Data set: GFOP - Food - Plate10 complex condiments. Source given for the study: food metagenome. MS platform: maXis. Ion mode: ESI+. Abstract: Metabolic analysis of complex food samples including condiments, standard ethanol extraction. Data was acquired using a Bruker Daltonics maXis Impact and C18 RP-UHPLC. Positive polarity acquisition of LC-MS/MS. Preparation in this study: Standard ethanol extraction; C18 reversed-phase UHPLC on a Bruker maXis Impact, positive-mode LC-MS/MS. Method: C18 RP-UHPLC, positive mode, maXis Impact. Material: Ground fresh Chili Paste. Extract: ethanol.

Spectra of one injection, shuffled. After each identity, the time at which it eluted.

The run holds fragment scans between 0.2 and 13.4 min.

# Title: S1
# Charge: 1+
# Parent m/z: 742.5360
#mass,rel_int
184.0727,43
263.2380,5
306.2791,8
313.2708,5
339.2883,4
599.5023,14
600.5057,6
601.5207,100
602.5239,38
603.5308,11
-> The ion is C41H77NO8P+. Elutes at 10.0 min.
Fragment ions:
  184.0727 C5H15NO4P+
  306.2791 C20H36NO+
  599.5023 C39H67O4+
  601.5207 C39H69O4+

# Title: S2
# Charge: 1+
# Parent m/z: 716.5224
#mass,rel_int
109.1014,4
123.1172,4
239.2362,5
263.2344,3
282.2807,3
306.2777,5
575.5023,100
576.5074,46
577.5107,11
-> Level 3: PE 34:2 | C39H74NO8P | [M+H]+. Elutes at 9.5 min.
Fragment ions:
  239.2362 C16H31O+
  306.2777 C20H36NO+
  575.5023 C37H67O4+

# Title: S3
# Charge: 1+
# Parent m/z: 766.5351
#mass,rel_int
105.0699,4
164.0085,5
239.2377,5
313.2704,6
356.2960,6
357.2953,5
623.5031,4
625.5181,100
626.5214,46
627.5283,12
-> PE 38:5, C43H76NO8P, [M+H]+; phosphatidylethanolamine by its class-specific fragments. Elutes at 9.7 min.
Fragment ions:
  105.0699 C8H9+
  623.5031 C41H67O4+
  625.5181 C41H69O4+

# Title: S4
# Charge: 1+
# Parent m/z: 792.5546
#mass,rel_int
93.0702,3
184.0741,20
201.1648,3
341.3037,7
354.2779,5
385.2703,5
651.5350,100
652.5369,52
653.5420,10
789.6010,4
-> The ion is C45H79NO8P+. Elutes at 10.2 min.
Fragment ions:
  341.3037 C21H41O3+
  354.2779 C24H36NO+
  385.2703 C18H42O6P+
  651.5350 C43H71O4+

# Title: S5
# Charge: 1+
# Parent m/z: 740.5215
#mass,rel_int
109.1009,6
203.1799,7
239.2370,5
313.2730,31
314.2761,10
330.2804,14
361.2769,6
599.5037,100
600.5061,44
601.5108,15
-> phosphatidylethanolamine; PE 36:4; C41H74NO8P; [M+H]+. Elutes at 9.1 min.
Fragment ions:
  109.1009 C8H13+
  203.1799 C15H23+
  239.2370 C16H31O+
  313.2730 C19H37O3+
  599.5037 C39H67O4+

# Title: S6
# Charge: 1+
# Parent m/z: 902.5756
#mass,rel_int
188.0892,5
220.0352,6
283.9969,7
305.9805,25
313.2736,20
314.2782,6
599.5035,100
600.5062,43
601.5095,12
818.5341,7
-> Likely formula C47H84NO13P ([M+H]+, ion C47H85NO13P+). Elutes at 10.5 min.
Fragment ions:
  313.2736 C19H37O3+
  599.5035 C39H67O4+
  818.5341 C46H77NO9P+ (loss of CH8O4)
Structure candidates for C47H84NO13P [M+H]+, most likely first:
  0.22 CCCCCC=CCC=CCCCCCCCC(=O)OCC(COP(=O)(O)OCCNCC1(O)OCC(O)C(O)C1O)OC(=O)CCCCCCCC=CCC=CCCCCC (in silico)
  0.78 none of these

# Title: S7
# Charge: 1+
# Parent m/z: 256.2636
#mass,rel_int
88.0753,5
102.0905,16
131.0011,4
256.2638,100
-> Likely formula C16H33NO ([M+H]+, ion C16H34NO+). Elutes at 8.3 min.
Fragment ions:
  88.0753 C4H10NO+
  102.0905 C5H12NO+
  256.2638 C16H34NO+ (precursor)
Structure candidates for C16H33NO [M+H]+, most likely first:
  0.06 Palmitamide, CCCCCCCCCCCCCCCC(N)=O
  0.04 N-tetradecylacetamide, CCCCCCCCCCCCCCNC(C)=O
  0.90 none of these

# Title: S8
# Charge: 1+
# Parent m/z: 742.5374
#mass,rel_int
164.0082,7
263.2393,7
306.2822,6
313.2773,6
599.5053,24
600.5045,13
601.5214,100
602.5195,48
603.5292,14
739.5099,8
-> PE 36:3, C41H76NO8P, [M+H]+; phosphatidylethanolamine by its class-specific fragments. Only the total of carbons and double bonds is known. Elutes at 9.6 min.

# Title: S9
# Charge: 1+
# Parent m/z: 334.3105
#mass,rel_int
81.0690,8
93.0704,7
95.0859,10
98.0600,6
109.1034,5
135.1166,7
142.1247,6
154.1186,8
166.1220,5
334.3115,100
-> The ion is C22H40NO+. Elutes at 9.1 min.
Fragment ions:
  81.0690 C6H9+
  93.0704 C7H9+
  95.0859 C7H11+
  98.0600 C5H8NO+
  135.1166 C10H15+
  166.1220 C10H16NO+
  334.3115 C22H40NO+ (precursor)

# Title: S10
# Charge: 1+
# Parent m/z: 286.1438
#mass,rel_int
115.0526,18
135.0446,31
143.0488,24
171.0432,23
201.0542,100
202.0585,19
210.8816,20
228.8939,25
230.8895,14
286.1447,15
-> The ion is C17H20NO3+. Likely class: Benzodioxoles. Elutes at 10.9 min.
Fragment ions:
  135.0446 C8H7O2+
  143.0488 C10H7O+
  171.0432 C11H7O2+
  201.0542 C12H9O3+ (loss of C5H11N)
  286.1447 C17H20NO3+ (precursor)
